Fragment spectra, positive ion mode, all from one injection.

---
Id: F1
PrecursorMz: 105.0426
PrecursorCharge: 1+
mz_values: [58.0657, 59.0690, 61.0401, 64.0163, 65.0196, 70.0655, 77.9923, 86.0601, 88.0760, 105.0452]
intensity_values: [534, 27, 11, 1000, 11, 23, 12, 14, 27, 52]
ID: The ion is C4H6N2Na+. Another ion of the same compound would help confirm this. Eluted at 3.6 min.
Annotated peaks: 64.0163 C2H3NNa+

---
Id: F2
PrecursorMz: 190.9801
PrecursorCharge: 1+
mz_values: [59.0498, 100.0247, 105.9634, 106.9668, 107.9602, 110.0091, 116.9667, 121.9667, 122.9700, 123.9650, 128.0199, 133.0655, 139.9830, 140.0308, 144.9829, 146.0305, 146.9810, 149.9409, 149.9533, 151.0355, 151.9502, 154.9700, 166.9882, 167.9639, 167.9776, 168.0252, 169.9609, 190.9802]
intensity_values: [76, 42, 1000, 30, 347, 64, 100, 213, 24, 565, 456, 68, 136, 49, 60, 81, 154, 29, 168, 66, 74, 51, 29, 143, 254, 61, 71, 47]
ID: Unknown. Eluted at 3.5 min.

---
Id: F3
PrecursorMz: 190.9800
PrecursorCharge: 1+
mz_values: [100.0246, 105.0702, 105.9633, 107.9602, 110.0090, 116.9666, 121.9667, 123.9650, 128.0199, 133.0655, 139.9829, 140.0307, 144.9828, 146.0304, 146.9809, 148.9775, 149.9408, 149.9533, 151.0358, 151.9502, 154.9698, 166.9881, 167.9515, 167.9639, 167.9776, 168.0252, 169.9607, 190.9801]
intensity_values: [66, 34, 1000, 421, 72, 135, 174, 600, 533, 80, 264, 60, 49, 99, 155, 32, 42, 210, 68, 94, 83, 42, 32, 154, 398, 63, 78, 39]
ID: Unknown. Eluted at 2.9 min.

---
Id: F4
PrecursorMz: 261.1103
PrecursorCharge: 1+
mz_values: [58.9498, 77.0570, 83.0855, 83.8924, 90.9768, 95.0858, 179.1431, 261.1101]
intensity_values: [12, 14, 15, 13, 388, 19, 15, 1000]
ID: Unknown. Eluted at 3.7 min.

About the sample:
Acquired on: Q-Exactive
Run type: blank
Study: ApoEKO IHC mousegut
